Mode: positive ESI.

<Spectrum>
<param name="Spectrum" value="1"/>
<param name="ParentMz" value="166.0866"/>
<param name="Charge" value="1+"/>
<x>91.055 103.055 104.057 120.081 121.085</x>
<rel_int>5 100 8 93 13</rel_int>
<annotation>"C7H7+ benzyl/tropylium" "C8H7+ loss of CH5NO2" "" "C8H10N+ phenylalanine immonium" ""</annotation>
</Spectrum>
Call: Phenylalanine, NC(Cc1ccccc1)C(=O)O; C9H11NO2, [M+H]+. No standard was run. Class: Carboxylic acids and derivatives. Estimated probability 0.93. RT = 32 s.
Candidates for C9H11NO2 [M+H]+, with the chance of each: Phenylalanine, NC(Cc1ccccc1)C(=O)O 93% | none of these 7%

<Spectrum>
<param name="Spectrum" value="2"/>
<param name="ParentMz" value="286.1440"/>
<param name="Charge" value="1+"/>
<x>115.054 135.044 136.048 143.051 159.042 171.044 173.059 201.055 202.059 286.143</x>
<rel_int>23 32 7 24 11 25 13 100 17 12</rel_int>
<annotation>"C9H7+ loss of C8H13NO3" "C8H7O2+ loss of C9H13NO" "" "C10H7O+ loss of C7H13NO2" "C10H7O2+ loss of C7H13NO" "C11H7O2+ loss of C6H13NO" "C11H9O2+ from *C=CC=Cc1ccc2c(c1)OCO2" "C12H9O3+ from *C(=O)C=CC=Cc1ccc2c(c1)OCO2" "" "C17H20NO3+ (precursor)"</annotation>
</Spectrum>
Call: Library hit: Piperine; C17H19NO3; [M+H]+; c1cc2c(cc1C=CC=CC(=O)N1CCCCC1)OCO2. Belongs to Alkaloids and derivatives. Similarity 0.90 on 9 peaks. RT = 383 s

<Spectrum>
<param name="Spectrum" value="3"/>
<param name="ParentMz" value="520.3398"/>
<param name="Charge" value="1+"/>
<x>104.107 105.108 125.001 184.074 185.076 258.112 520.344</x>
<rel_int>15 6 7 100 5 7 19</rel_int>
<annotation>"C5H14NO+" "" "C2H6O4P+" "" "" "" "C26H51NO7P+ (precursor)"</annotation>
</Spectrum>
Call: Level 3: LPC 18:2 | C26H50NO7P | [M+H]+. RT = 438 s

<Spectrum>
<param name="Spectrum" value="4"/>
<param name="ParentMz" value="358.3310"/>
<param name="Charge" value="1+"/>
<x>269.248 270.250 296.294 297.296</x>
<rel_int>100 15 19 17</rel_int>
<annotation>"C17H33O2+ loss of C4H11NO" "" "C19H38NO+ loss of C2H6O2" ""</annotation>
</Spectrum>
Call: Composition C21H44NO3+; not identified further. Class: Fatty Acyls. Estimated probability 0.99. RT = 444 s

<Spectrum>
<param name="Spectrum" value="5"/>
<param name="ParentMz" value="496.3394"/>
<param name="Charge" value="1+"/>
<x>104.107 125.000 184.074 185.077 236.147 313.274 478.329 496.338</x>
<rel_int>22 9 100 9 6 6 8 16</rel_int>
<annotation>"C5H14NO+" "C2H6O4P+" "" "" "" "C19H37O3+ loss of C5H14NO4P" "C24H49NO6P+ loss of H2O" "C24H51NO7P+ (precursor)"</annotation>
</Spectrum>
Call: Level 3: LPC 16:0 | C24H50NO7P | [M+H]+. RT = 455 s

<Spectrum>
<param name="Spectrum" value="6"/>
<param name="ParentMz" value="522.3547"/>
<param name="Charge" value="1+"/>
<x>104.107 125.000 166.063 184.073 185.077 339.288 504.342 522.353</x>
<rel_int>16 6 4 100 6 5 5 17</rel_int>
<annotation>"C5H14NO+" "C2H6O4P+" "C5H13NO3P+" "C5H15NO4P+" "" "C21H39O3+ loss of C5H14NO4P" "C26H51NO6P+ loss of H2O" "C26H53NO7P+ (precursor)"</annotation>
</Spectrum>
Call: Level 3: LPC 18:1 | C26H52NO7P | [M+H]+. RT = 468 s

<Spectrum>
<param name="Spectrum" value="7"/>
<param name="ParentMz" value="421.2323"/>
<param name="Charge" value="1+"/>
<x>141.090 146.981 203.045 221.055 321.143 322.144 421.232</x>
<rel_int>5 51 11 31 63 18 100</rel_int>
<annotation>"" "C2H5NaO4P+" "" "" "C12H27NaO6P+ loss of C6H12O" "" "C18H39NaO7P+ (precursor)"</annotation>
</Spectrum>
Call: Composition C18H39NaO7P+; not identified further. Class: Organic phosphoric acids and derivatives. Estimated probability 1.00. RT = 469 s

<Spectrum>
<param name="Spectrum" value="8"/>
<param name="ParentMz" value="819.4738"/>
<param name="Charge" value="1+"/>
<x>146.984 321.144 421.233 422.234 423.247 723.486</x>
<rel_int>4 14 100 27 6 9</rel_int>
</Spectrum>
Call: Composition C36H78NaO14P2+; not identified further. Class: Organic phosphoric acids and derivatives. Estimated probability 0.99. RT = 471 s

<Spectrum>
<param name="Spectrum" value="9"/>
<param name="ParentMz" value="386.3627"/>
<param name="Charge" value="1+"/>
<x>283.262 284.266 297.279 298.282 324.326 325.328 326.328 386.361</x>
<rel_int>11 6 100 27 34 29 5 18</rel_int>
<annotation>"C18H35O2+ loss of C5H13NO" "" "C19H37O2+ loss of C4H11NO" "" "C21H42NO+ loss of C2H6O2" "" "" "C23H48NO3+ (precursor)"</annotation>
</Spectrum>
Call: Composition C23H48NO3+; not identified further. Class: Fatty Acyls. Estimated probability 0.91. RT = 484 s

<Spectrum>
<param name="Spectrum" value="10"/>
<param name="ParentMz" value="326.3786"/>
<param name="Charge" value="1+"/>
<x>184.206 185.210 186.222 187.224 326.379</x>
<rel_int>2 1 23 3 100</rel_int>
<annotation>"C12H26N+ loss of C10H22" "" "C12H28N+ loss of C10H20" "" "C22H48N+ (precursor)"</annotation>
</Spectrum>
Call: [M]+ of C22H48N: Didecyl-dimethylammonium, CCCCCCCCCC[N+](C)(C)CCCCCCCCCC, or an isomer much like it. Class: Organonitrogen compounds. Estimated probability 0.96. RT = 492 s.
Candidates for C22H48N [M]+, with the chance of each: Didecyl-dimethylammonium, CCCCCCCCCC[N+](C)(C)CCCCCCCCCC 96% | none of these 4%

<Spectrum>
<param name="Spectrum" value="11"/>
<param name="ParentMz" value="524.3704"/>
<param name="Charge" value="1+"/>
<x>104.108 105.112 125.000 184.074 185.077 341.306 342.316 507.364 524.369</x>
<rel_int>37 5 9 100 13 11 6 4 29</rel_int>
<annotation>"C5H14NO+" "" "C2H6O4P+" "" "" "C21H41O3+ loss of C5H14NO4P" "C24H40N+ loss of C2H15O7P" "" "C26H55NO7P+ (precursor)"</annotation>
</Spectrum>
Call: lysophosphatidylcholine; LPC 18:0; C26H54NO7P; [M+H]+. RT = 506 s

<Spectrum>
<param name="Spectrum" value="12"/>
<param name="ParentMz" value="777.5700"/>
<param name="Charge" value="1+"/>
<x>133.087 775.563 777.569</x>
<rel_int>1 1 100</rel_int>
<annotation>"C6H13O3+" "" ""</annotation>
</Spectrum>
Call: C40H82NaO12+; most likely C40H82O12 as [M+Na]+. No structure assigned. Class: Organooxygen compounds. Another ion of the same compound would help confirm this. Estimated probability 0.91. RT = 666 s

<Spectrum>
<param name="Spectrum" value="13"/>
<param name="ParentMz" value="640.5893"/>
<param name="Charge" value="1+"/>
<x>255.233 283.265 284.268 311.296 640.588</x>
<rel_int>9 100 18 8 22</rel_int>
<annotation>"C16H31O2+" "C18H35O2+" "" "C20H39O2+" "C39H78NO5+ (precursor)"</annotation>
</Spectrum>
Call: Tentative composition C39H78NO5+. RT = 689 s

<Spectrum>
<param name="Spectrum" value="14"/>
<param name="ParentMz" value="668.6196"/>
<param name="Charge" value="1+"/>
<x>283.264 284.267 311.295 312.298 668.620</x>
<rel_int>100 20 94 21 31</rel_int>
<annotation>"C18H35O2+" "" "C20H39O2+" "" "C41H82NO5+ (precursor)"</annotation>
</Spectrum>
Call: Tentative composition C41H82NO5+. RT = 735 s

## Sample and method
Source given for the study: Homo sapiens
Mass spectrometer: maXis
Preparation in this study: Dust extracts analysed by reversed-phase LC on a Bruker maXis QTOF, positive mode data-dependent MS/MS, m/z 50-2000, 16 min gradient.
Material: child mattress dust
Health: no asthma
Study: Mattress Dust
